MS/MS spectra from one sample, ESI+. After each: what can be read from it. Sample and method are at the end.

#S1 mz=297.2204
    81.0702(9) "C6H9+"
    95.0858(13) "C7H11+"
    105.0702(7) "C8H9+"
    107.0859(9) "C8H11+"
    109.1014(8) "C8H13+"
    121.1011(13) "C9H13+"
    129.0699(36) "C10H9+"
    131.0855(18) "C10H11+"
    133.1012(10) "C10H13+"
    143.0853(17) "C11H11+"
    145.1011(18) "C11H13+"
    157.1011(19) "C12H13+"
    159.1166(8) "C12H15+"
    169.1012(16) "C13H13+"
    171.1167(9) "C13H15+"
    173.1319(9) "C13H17+"
    181.1008(8) "C14H13+"
    183.1165(8) "C14H15+"
    195.1169(14) "C15H15+"
    197.1323(8) "C15H17+"
    209.1321(12) "C16H17+"
    223.1473(9)
    237.1651(9)
    239.1792(17) "C18H23+"
    251.1790(35) "C19H23+"
    253.1949(9) "C19H25+"
    279.2097(28)
    297.2209(100) "C21H29O+ (precursor)"
Call: The ion is C21H29O+. Likely class: Steroids and steroid derivatives. Eluted at 259 s.
Chance of each structure for C21H30O2 [M+H-H2O]+: 0.16 16-Dehydropregnenolone, CC(=O)C1=CCC2C3CC=C4CC(O)CCC4(C)C3CCC12C | 0.06 3alpha-Ethynyl-3-hydroxy-5alpha-androstan-17-one, C#CC1(O)CCC2(C)C(CCC3C4CCC(=O)C4(C)CCC32)C1 | 0.05 17-alpha-Pregn-5-en-20-yne-3-beta,17-beta-diol, C#CC1(O)CCC2C3CC=C4CC(O)CCC4(C)C3CCC21C | 0.05 C#CCC12CCC3C(CCC4CC(O)CCC43C)C1CCC2=O | 0.04 CC12CCC3C(CC=C4CC(O)CCC43C)C1CCC2=CC=O | 0.64 something else

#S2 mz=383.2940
    81.0704(16) "C6H9+"
    93.0704(15) "C7H9+"
    95.0858(27) "C7H11+"
    105.0702(18) "C8H9+"
    107.0855(26) "C8H11+"
    109.1013(17) "C8H13+"
    111.0808(11) "C7H11O+"
    119.0858(16) "C9H11+"
    121.1014(17) "C9H13+"
    129.0912(15) "C7H13O2+"
    133.1010(15) "C10H13+"
    135.1166(12) "C10H15+"
    145.1010(26) "C11H13+"
    147.1167(14) "C11H15+"
    157.1007(12) "C12H13+"
    159.1170(24) "C12H15+"
    161.1322(12) "C12H17+"
    171.1167(13) "C13H15+"
    197.1326(10) "C15H17+"
    199.1468(10)
    211.1483(13) "C16H19+"
    213.1637(14) "C16H21+"
    227.1789(12) "C17H23+"
    241.1949(10) "C18H25+"
    251.1800(13) "C19H23+"
    321.2540(10)
    365.2849(15) "C26H37O+"
    383.2938(100) "C26H39O2+ (precursor)"
Call: The ion is C26H39O2+. Likely class: Steroids and steroid derivatives. Eluted at 260 s.

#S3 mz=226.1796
    55.0550(12) "C4H7+"
    56.9655(20)
    57.0706(9) "C4H9+"
    67.0548(9) "C5H7+"
    69.0704(14) "C5H9+"
    71.0861(8) "C5H11+"
    81.0703(35) "C6H9+"
    83.0860(28) "C6H11+"
    93.0704(22) "C7H9+"
    95.0858(29) "C7H11+"
    97.0651(10) "C6H9O+"
    97.1015(18) "C7H13+"
    107.0858(21) "C8H11+"
    109.1015(9) "C8H13+"
    111.0806(8) "C7H11O+"
    121.1012(18) "C9H13+"
    131.0857(8) "C10H11+"
    138.1273(9) "C9H16N+"
    163.1477(32) "C12H19+"
    180.1747(72) "C12H22N+"
    181.1581(12) "C12H21O+"
    191.0413(11)
    198.1850(14) "C12H24NO+"
    204.1089(9)
    208.1699(15) "C13H22NO+"
    215.1192(9)
    224.1246(16)
    226.1802(100) "C13H24NO2+ (precursor)"
Call: The ion is C13H24NO2+. Eluted at 260 s.

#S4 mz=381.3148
    81.0704(20) "C6H9+"
    93.0703(9) "C7H9+"
    95.0860(17) "C7H11+"
    105.0702(11) "C8H9+"
    107.0858(22) "C8H11+"
    109.1017(21) "C8H13+"
    119.0856(11) "C9H11+"
    121.1017(17) "C9H13+"
    123.1170(12) "C9H15+"
    131.0853(9) "C10H11+"
    133.1011(10) "C10H13+"
    135.1169(12) "C10H15+"
    145.1008(24) "C11H13+"
    147.1167(12) "C11H15+"
    157.1010(9) "C12H13+"
    159.1169(22) "C12H15+"
    161.1321(14) "C12H17+"
    171.1167(15) "C13H15+"
    173.1323(12) "C13H17+"
    185.1326(9) "C14H17+"
    187.1474(9) "C14H19+"
    199.1483(14) "C15H19+"
    213.1632(8) "C16H21+"
    227.1787(13) "C17H23+"
    253.1946(12) "C19H25+"
    255.2097(9)
    363.3058(16) "C27H39+"
    381.3150(100) "C27H41O+ (precursor)"
Call: The ion is C27H41O+. Likely class: Steroids and steroid derivatives. Eluted at 262 s.

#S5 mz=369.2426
    81.0705(19) "C6H9+"
    85.0650(9) "C5H9O+"
    93.0701(9) "C7H9+"
    95.0860(22) "C7H11+"
    107.0858(23) "C8H11+"
    119.0859(11) "C9H11+"
    121.1009(12) "C9H13+"
    145.1012(13) "C11H13+"
    147.1167(11) "C11H15+"
    155.0856(12) "C12H11+"
    157.1007(15) "C12H13+"
    159.1167(12) "C12H15+"
    169.1010(9) "C13H13+"
    171.1168(10) "C13H15+"
    183.1175(9) "C14H15+"
    185.1322(12) "C14H17+"
    197.1320(10) "C15H17+"
    199.1483(9) "C15H19+"
    209.1324(13) "C16H17+"
    211.1470(12)
    223.1486(9) "C17H19+"
    225.1625(15)
    227.1421(14)
    323.2352(11)
    333.2210(30) "C24H29O+"
    351.2317(61) "C24H31O2+"
    352.2345(10)
    369.2418(100) "C24H33O3+ (precursor)"
Call: The ion is C24H33O3+. Eluted at 263 s.

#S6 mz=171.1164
    55.0550(6) "C4H7+"
    55.8923(1)
    56.9655(9)
    67.0547(3) "C5H7+"
    69.0706(2) "C5H9+"
    72.0449(4)
    79.0551(3) "C6H7+"
    81.0706(2)
    83.0860(6) "C6H11+"
    89.0713(7)
    91.0545(3) "C7H7+"
    97.1015(6)
    100.1123(6)
    107.0856(2) "C8H11+"
    115.0548(2) "C9H7+"
    125.0962(3)
    128.0621(7) "C10H8+•"
    129.0701(14) "C10H9+"
    130.9657(2)
    131.0862(2) "C10H11+"
    142.0774(6) "C11H10+•"
    142.1468(6)
    143.0854(47) "C11H11+"
    144.0888(3)
    148.9771(6)
    156.0932(20) "C12H12+•"
    171.1167(100) "C13H15+ (precursor)"
Call: The ion is C13H15+. Eluted at 264 s.

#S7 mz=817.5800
    54.0423(3)
    56.9576(3)
    81.0705(6) "C6H9+"
    108.0628(5)
    122.8840(4)
    131.0857(4) "C10H11+"
    135.1166(10) "C10H15+"
    145.1009(5) "C11H13+"
    147.1169(4) "C11H15+"
    159.1162(10) "C12H15+"
    161.1323(10) "C12H17+"
    169.8595(3)
    215.1798(4) "C16H23+"
    247.1676(5)
    252.2953(4)
    263.0341(4)
    309.2558(6)
    313.2138(4)
    319.2416(7) "C24H31+"
    337.2514(13)
    338.2524(4)
    355.2625(100) "C24H35O2+"
    356.2673(18)
    373.2729(45) "C24H37O3+"
    399.0409(4)
    473.9831(4)
    786.8928(5)
Call: The ion is C48H81O10+. Likely class: Steroids and steroid derivatives. Eluted at 264 s.
Chance of each structure for C24H40O5 [2M+H]+: 0.30 Muricholic acid, CC(CCC(=O)O)C1CCC2C3C(O)C(O)C4CC(O)CCC4(C)C3CCC12C | 0.03 3a,4b,7a-trihydroxy-5b-cholanoic acid, CC(CCC(=O)O)C1CCC2C3C(O)CC4C(O)C(O)CCC4(C)C3CCC12C | 0.67 something else

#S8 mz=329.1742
    81.0704(6) "C6H9+"
    95.0860(8) "C7H11+"
    107.0858(3) "C8H11+"
    109.1013(4) "C8H13+"
    119.0859(4) "C9H11+"
    121.1014(5) "C9H13+"
    133.1014(4) "C10H13+"
    135.1167(5) "C10H15+"
    143.0857(5) "C11H11+"
    145.1012(4) "C11H13+"
    147.1168(6) "C11H15+"
    157.1012(3) "C12H13+"
    159.1169(4) "C12H15+"
    161.1325(7) "C12H17+"
    173.1325(4) "C13H17+"
    175.1476(4)
    181.1007(4) "C14H13+"
    189.0909(9) "C12H13O2+"
    195.1156(4)
    203.1062(7)
    227.1062(16) "C15H15O2+"
    237.1636(55) "C18H21+"
    238.1663(6)
    241.1221(3)
    255.2104(13)
    283.1689(100) "C19H23O2+"
    284.1720(10)
    329.1756(10) "C20H25O4+ (precursor)"
Call: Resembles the [M+H]+ spectrum of Gibberellin A12 (C=C1CC23CC1CCC2C1(C)CCCC(C)(C(=O)O)C1C3C(=O)O, m/z 333.2060); the precursor differs by -H4. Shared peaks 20, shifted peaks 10. That gives C20H24O4 ([M+H]+). The scaffold is a hypothesis. Eluted at 265 s.

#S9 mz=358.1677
    81.0704(3)
    93.0703(3)
    95.0859(4) "C7H11+"
    99.0445(6) "C5H7O2+"
    105.0702(3)
    107.0857(4) "C8H11+"
    119.0855(3)
    133.1009(5) "C10H13+"
    135.1178(3)
    137.0596(3)
    143.0854(3)
    161.0959(3)
    171.1170(3)
    185.1321(3)
    199.1116(6) "C14H15O+"
    199.1473(3)
    201.1276(3)
    215.1426(4)
    227.0731(21) "C11H15O3S+"
    243.1377(74) "C16H19O2+"
    244.1413(3)
    261.1484(100) "C16H21O3+"
    262.1519(9)
    323.1306(4)
    339.1954(3)
    339.2315(5)
    341.1410(37) "C17H25O5S+"
    342.1459(5)
Call: The ion is C17H28NO5S+. Eluted at 265 s.

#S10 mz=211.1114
    56.9655(1)
    69.0341(2) "C4H5O+"
    69.0704(1) "C5H9+"
    81.0337(1) "C5H5O+"
    81.0704(2) "C6H9+"
    91.0546(1) "C7H7+"
    104.9964(1)
    105.0699(2) "C8H9+"
    119.0856(1) "C9H11+"
    131.0855(1) "C10H11+"
    141.0694(2) "C11H9+"
    147.1169(2)
    151.1113(3)
    155.0854(9) "C12H11+"
    167.0700(3)
    167.0855(4) "C13H11+"
    169.1008(5) "C13H13+"
    181.0653(3) "C13H9O+"
    183.1166(7) "C14H15+"
    193.1014(17) "C15H13+"
    193.1202(2)
    196.0885(11) "C14H12O+•"
    211.1116(100) "C15H15O+ (precursor)"
Call: The ion is C15H15O+. Eluted at 265 s.

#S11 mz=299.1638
    81.0705(6) "C6H9+"
    95.0858(7) "C7H11+"
    107.0495(7) "C7H7O+"
    107.0860(14) "C8H11+"
    109.1014(5) "C8H13+"
    121.1014(8) "C9H13+"
    131.0855(12) "C10H11+"
    133.0649(6) "C9H9O+"
    133.1014(6) "C10H13+"
    145.1011(22) "C11H13+"
    147.0803(6) "C10H11O+"
    155.0854(100) "C12H11+"
    156.0885(6)
    159.1171(5) "C12H15+"
    169.1013(7) "C13H13+"
    171.1169(11) "C13H15+"
    179.0339(6)
    183.1167(6) "C14H15+"
    193.0498(6)
    193.1004(6) "C15H13+"
    195.1170(5) "C15H15+"
    197.0957(5) "C14H13O+"
    197.1327(10) "C15H17+"
    209.1328(9) "C16H17+"
    211.1480(25) "C16H19+"
    253.1583(48) "C18H21O+"
    253.1945(17)
    299.1638(69) "C19H23O3+ (precursor)"
Call: The ion is C19H23O3+. Eluted at 266 s.

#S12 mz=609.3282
    108.0810(8) "C7H10N+"
    126.0918(4) "C7H12NO+"
    136.1121(4) "C9H14N+"
    140.0684(7)
    148.0756(23) "C9H10NO+"
    149.0783(2)
    150.0913(16) "C9H12NO+"
    166.0861(100) "C9H12NO2+"
    167.0895(7)
    168.1018(61) "C9H14NO2+"
    180.1016(7) "C10H14NO2+"
    273.1595(5) "C16H21N2O2+"
    275.1745(10)
    291.1696(21) "C16H23N2O3+"
    292.1736(2)
    293.1855(31) "C16H25N2O3+"
    293.2161(3)
    303.1684(2)
    484.2412(3)
    609.3372(3)
Call: The ion is C33H45N4O7+. Eluted at 268 s.

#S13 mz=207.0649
    56.9656(4)
    79.0549(4) "C6H7+"
    91.0547(14) "C7H7+"
    93.0704(7) "C7H9+"
    95.0858(4)
    105.0703(8) "C8H9+"
    109.1017(4)
    119.0493(29) "C8H7O+"
    119.0855(8) "C9H11+"
    121.0649(6) "C8H9O+"
    121.1011(4)
    123.0441(5) "C7H7O2+"
    123.0804(3) "C8H11O+"
    133.1010(5)
    136.0514(9) "C8H8O2+•"
    143.0859(4)
    147.0439(31) "C9H7O2+"
    147.1168(17)
    149.0587(5)
    151.0753(23) "C9H11O2+"
    161.1323(11)
    164.0464(32) "C9H8O3+•"
    173.0906(4)
    174.0311(5) "C10H6O3+•"
    179.0700(42) "C10H11O3+"
    189.1273(4)
    192.0418(12) "C10H8O4+•"
    207.0649(100) "C11H11O4+ (precursor)"
Call: The ion is C11H11O4+. Eluted at 268 s.

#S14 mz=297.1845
    95.0495(4)
    111.0443(11) "C6H7O2+"
    113.0599(7) "C6H9O2+"
    125.0598(4) "C7H9O2+"
    131.0855(4) "C10H11+"
    133.1010(3)
    143.0854(5) "C11H11+"
    147.1166(7) "C11H15+"
    155.0852(3)
    159.1169(4)
    167.0854(6) "C13H11+"
    169.1010(4) "C13H13+"
    173.1324(21) "C13H17+"
    181.1010(7) "C14H13+"
    185.1325(3)
    187.1480(6) "C14H19+"
    195.1168(3)
    197.1322(6) "C15H17+"
    199.1478(4)
    209.1323(100) "C16H17+"
    210.1356(8)
    211.1478(3)
    237.1269(9) "C17H17O+"
    251.1791(54) "C19H23+"
    252.1824(5)
    269.1891(3)
    279.1743(6) "C20H23O+"
    297.1845(70) "C20H25O2+ (precursor)"
Call: The ion is C20H25O2+. Eluted at 268 s.

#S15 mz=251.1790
    153.0698(2)
    167.0853(21) "C13H11+"
    179.0850(3)
    180.0930(2)
    181.1008(6) "C14H13+"
    193.1009(3) "C15H13+"
    194.1088(2)
    195.1165(2)
    208.1243(8) "C16H16+•"
    209.1322(75) "C16H17+"
    210.1357(5)
    222.1404(2)
    251.1792(100) "C19H23+ (precursor)"
Call: The ion is C19H23+. Eluted at 269 s.

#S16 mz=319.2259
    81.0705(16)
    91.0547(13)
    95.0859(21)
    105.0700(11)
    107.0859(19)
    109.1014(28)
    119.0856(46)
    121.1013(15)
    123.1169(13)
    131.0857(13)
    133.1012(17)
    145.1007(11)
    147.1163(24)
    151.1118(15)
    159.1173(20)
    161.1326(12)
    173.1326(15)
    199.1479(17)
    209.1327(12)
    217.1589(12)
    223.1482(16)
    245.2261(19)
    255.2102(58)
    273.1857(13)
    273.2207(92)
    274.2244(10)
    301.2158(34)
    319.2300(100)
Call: Unassigned. Eluted at 269 s.

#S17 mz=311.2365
    81.0704(6) "C6H9+"
    93.0704(4) "C7H9+"
    95.0859(9) "C7H11+"
    105.0701(5) "C8H9+"
    107.0858(7) "C8H11+"
    109.1015(6) "C8H13+"
    119.0858(4) "C9H11+"
    121.1014(4) "C9H13+"
    133.1012(9) "C10H13+"
    145.1009(10) "C11H13+"
    147.1167(10) "C11H15+"
    157.1016(4) "C12H13+"
    159.1165(8) "C12H15+"
    171.1167(4) "C13H15+"
    185.1324(7) "C14H17+"
    187.1481(9) "C14H19+"
    199.1483(8) "C15H19+"
    201.1637(13) "C15H21+"
    203.1435(6) "C14H19O+"
    211.1484(4) "C16H19+"
    217.1586(19) "C15H21O+"
    237.1643(7) "C18H21+"
    241.1946(17) "C18H25+"
    251.1785(5)
    253.1948(46) "C19H25+"
    254.1992(4)
    293.2262(29) "C22H29+"
    311.2365(100) "C22H31O+ (precursor)"
Call: The ion is C22H31O+. Eluted at 269 s.

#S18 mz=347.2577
    81.0703(32) "C6H9+"
    93.0701(26) "C7H9+"
    95.0860(23) "C7H11+"
    107.0857(35) "C8H11+"
    109.1014(30) "C8H13+"
    119.0858(17) "C9H11+"
    121.1014(35) "C9H13+"
    133.1011(31) "C10H13+"
    135.1161(44) "C10H15+"
    145.1010(22) "C11H13+"
    147.1169(36) "C11H15+"
    149.1324(24) "C11H17+"
    159.1166(31) "C12H15+"
    161.1325(47) "C12H17+"
    175.1480(26) "C13H19+"
    219.1014(20) "C13H15O3+"
    237.1636(15)
    253.1950(17) "C19H25+"
    255.1742(22)
    255.2102(100) "C19H27+"
    273.2206(29) "C19H29O+"
    283.1701(29)
    283.2400(15)
    299.2009(24) "C20H27O2+"
    301.1810(57)
    311.2362(15) "C22H31O+"
    329.1735(18)
    329.2461(83)
Call: The ion is C22H35O3+. Eluted at 269 s.

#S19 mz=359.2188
    67.0548(7) "C5H7+"
    69.0704(6) "C5H9+"
    81.0702(9) "C6H9+"
    91.0544(6) "C7H7+"
    93.0704(10) "C7H9+"
    95.0861(10) "C7H11+"
    106.0736(6)
    107.0490(5) "C7H7O+"
    107.0857(10) "C8H11+"
    107.9985(5)
    109.1020(6) "C8H13+"
    119.0855(9) "C9H11+"
    121.1008(7) "C9H13+"
    131.0856(6) "C10H11+"
    133.1017(12) "C10H13+"
    137.0600(5) "C8H9O2+"
    147.1162(9) "C11H15+"
    157.1009(7) "C12H13+"
    159.1167(6) "C12H15+"
    161.1321(10) "C12H17+"
    173.1326(6) "C13H17+"
    251.1792(5) "C19H23+"
    315.1572(6) "C17H24NaO4+"
    323.1978(11)
    341.2088(73) "C20H30NaO3+"
    341.2462(7)
    342.2109(9)
    359.2200(100) "C20H32NaO4+ (precursor)"
Call: Likely formula C20H32O4 ([M+Na]+, ion C20H32NaO4+). Eluted at 270 s.
Chance of each structure for C20H32O4 [M+Na]+: 0.30 Prostaglandin A1, CCCCCC(O)C=CC1C=CC(=O)C1CCCCCCC(=O)O | 0.15 Prostaglandin F2-alpha 1,15-lactone, CCCCCC1C=CC2C(O)CC(O)C2CC=CCCCC(=O)O1 | 0.03 Prostaglandin F2-alpha 1,9-lactone, CCCCCC(O)C=CC1C(O)CC2OC(=O)CCCC=CCC21 | 0.52 something else

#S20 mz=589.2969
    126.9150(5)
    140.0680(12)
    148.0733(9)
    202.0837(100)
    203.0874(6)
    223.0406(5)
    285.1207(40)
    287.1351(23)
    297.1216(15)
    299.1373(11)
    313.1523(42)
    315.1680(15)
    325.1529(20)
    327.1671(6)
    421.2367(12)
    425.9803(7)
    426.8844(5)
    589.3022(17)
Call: Not annotated. Eluted at 272 s.

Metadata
Organism or sample type: Rattus norvegicus
Mass spectrometer: Q Exactive
Preparation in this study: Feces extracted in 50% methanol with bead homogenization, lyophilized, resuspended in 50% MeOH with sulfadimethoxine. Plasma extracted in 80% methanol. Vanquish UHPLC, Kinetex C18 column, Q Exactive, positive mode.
Sample: latitude and longitude as deposited: 42.06 N, 87.67 W; time: time point 2; strain: Sprague Dawley; material: feces; method: C18 reverse phase, positive mode, Q Exactive; extract: methanol-water methanol-water (1:1); treatment: control diet
Title: ONR Primary - Stool and Plasma
